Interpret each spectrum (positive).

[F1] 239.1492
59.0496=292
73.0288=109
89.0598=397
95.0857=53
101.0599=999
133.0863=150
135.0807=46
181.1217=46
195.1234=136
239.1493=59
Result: C10H23O6+; most likely C10H22O6 as [M+H]+. No structure assigned. (p = 0.93). tR 22 s.
Peaks: 59.0496: C3H7O+ | 73.0288: C3H5O2+ | 89.0598: C4H9O2+ | 95.0857: C7H11+ | 101.0599: C5H9O2+ | 133.0863: C6H13O3+ | 135.0807: C9H11O+ | 195.1234: C8H19O5+ loss of C2H4O | 239.1493: C10H23O6+ (precursor)

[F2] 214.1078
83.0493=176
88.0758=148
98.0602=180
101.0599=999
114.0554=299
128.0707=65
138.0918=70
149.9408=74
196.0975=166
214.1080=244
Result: C10H16NO4+; most likely C10H15NO4 as [M+H]+. No structure assigned. (p = 0.84). tR 30 s.
Peaks: 83.0493: C5H7O+ | 88.0758: C4H10NO+ | 98.0602: C5H8NO+ | 101.0599: C5H9O2+ | 114.0554: C5H8NO2+ | 128.0707: C6H10NO2+ loss of C4H6O2 | 138.0918: C8H12NO+ loss of C2H4O3 | 196.0975: C10H14NO3+ loss of H2O | 214.1080: C10H16NO4+ (precursor)

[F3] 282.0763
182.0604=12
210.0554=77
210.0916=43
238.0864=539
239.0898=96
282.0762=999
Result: The ion is C16H12NO4+. (p = 0.98). tR 31 s.
Peaks: 210.0554: C13H8NO2+ loss of C3H4O2 | 210.0916: C14H12NO+ loss of C2O3 | 238.0864: C15H12NO2+ loss of CO2 | 282.0762: C16H12NO4+ (precursor)

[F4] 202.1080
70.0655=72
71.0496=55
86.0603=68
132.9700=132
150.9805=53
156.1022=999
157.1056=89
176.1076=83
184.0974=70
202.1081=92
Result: The ion is C9H16NO4+. (p = 0.99). tR 48 s.
Peaks: 70.0655: C4H8N+ | 71.0496: C4H7O+ | 86.0603: C4H8NO+ | 156.1022: C8H14NO2+ loss of CH2O2 | 184.0974: C9H14NO3+ loss of H2O | 202.1081: C9H16NO4+ (precursor)

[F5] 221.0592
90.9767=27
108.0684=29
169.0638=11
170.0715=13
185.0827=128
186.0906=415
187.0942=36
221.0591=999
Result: C10H10ClN4+; most likely C10H9ClN4 as [M+H]+. No structure assigned. (p = 0.98). tR 52 s.
Peaks: 185.0827: C10H9N4+ loss of HCl | 186.0906: C10H10N4+• | 221.0591: C10H10ClN4+ (precursor)
Structure candidates for C10H9ClN4 [M+H]+, most likely first: 4-N-(6-chloropyridazin-3-yl)benzene-1,4-diamine, Nc1ccc(Nc2ccc(Cl)nn2)cc1, p=0.29 | 4-N-(5-chloropyrimidin-2-yl)benzene-1,4-diamine, Nc1ccc(Nc2ncc(Cl)cn2)cc1, p=0.04 | Nc1ccc(Nc2nccc(Cl)n2)cc1 (in silico), p=0.03 | not listed, p=0.64

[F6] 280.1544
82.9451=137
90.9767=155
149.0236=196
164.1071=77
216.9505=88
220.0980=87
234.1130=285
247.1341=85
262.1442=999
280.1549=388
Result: The ion is C15H22NO4+. (p = 1.00). tR 90 s.
Peaks: 149.0236: C8H5O3+ | 164.1071: C10H14NO+ | 220.0980: C12H14NO3+ loss of C3H8O | 234.1130: C13H16NO3+ loss of C2H6O | 262.1442: C15H20NO3+ loss of H2O | 280.1549: C15H22NO4+ (precursor)

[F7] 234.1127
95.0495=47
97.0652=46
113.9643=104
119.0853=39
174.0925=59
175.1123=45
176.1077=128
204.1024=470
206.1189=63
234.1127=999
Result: The ion is C13H16NO3+. (p = 0.94). tR 94 s.
Peaks: 95.0495: C6H7O+ | 97.0652: C6H9O+ | 119.0853: C9H11+ | 174.0925: C11H12NO+ loss of C2H4O2 | 175.1123: C12H15O+ loss of CHNO2 | 176.1077: C11H14NO+ loss of C2H2O2 | 204.1024: C12H14NO2+ loss of CH2O | 206.1189: C12H16NO2+ loss of CO | 234.1127: C13H16NO3+ (precursor)

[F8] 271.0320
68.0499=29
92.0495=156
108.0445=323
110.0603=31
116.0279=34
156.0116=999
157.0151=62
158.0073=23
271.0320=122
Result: [M+H]+, C9H10N4O2S2, Cc1nnc(NS(=O)(=O)c2ccc(N)cc2)s1, sulfamethizole [level 2]. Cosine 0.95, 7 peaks. tR 149 s.
Peaks: 92.0495: C6H6N+ | 108.0445: C6H6NO+ | 116.0279: C3H6N3S+ | 156.0116: C6H6NO2S+ | 271.0320: C9H11N4O2S2+ (precursor)

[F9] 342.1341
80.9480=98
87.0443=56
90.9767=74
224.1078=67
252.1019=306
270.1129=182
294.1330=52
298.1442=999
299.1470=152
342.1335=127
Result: Tentative composition C19H20NO5+. This ion alone may not settle the call. (p = 0.55). tR 153 s.
Peaks: 87.0443: C4H7O2+ | 224.1078: C15H14NO+ | 252.1019: C16H14NO2+ loss of C3H6O3 | 270.1129: C16H16NO3+ loss of C3H4O2 | 298.1442: C18H20NO3+ loss of CO2 | 342.1335: C19H20NO5+ (precursor)

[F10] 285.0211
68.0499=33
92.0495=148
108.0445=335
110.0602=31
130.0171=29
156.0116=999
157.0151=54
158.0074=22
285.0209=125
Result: The ion is C10H10ClN4O2S+. Class: Benzene and substituted derivatives. (p = 1.00). tR 166 s.
Peaks: 92.0495: C6H6N+ | 108.0445: C6H6NO+ | 156.0116: C6H6NO2S+ | 285.0209: C10H10ClN4O2S+ (precursor)

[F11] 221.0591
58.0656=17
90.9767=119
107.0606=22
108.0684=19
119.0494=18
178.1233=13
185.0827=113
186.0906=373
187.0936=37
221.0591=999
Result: C10H10ClN4+; most likely C10H9ClN4 as [M+H]+. No structure assigned. (p = 0.90). tR 167 s.
Peaks: 107.0606: C6H7N2+ | 185.0827: C10H9N4+ loss of HCl | 186.0906: C10H10N4+• | 221.0591: C10H10ClN4+ (precursor)
Structure candidates for C10H9ClN4 [M+H]+, most likely first: 4-N-(5-chloropyrimidin-2-yl)benzene-1,4-diamine, Nc1ccc(Nc2ncc(Cl)cn2)cc1, p=0.26 | Nc1ccc(Nc2nccc(Cl)n2)cc1 (in silico), p=0.12 | 4-N-(6-chloropyridazin-3-yl)benzene-1,4-diamine, Nc1ccc(Nc2ccc(Cl)nn2)cc1, p=0.03 | not listed, p=0.59

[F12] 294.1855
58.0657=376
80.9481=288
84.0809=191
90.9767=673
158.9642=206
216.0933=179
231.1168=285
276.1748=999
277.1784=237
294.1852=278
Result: C20H24NO+; most likely C20H23NO as [M+H]+. No structure assigned. (p = 0.96). tR 179 s.
Peaks: 58.0657: C3H8N+ | 84.0809: C5H10N+ | 216.0933: C17H12+• | 231.1168: C18H15+ loss of C2H9NO | 276.1748: C20H22N+ loss of H2O | 294.1852: C20H24NO+ (precursor)
Structure candidates for C20H23NO [M+H]+, most likely first: E-10-Hydroxyamitriptyline, CN(C)CCC=C1c2ccccc2CC(O)c2ccccc21, p=0.30 | CN(C)CCCC1(O)c2ccccc2C=Cc2ccccc21, p=0.14 | CN(C)CCCC1(O)C=c2ccccc2=Cc2ccccc21, p=0.06 | not listed, p=0.50

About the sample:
Instrument: Q Exactive
Preparation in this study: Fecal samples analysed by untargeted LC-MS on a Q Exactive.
Run type: pooled QC
Study: IBD Stool Samples Metabolomics
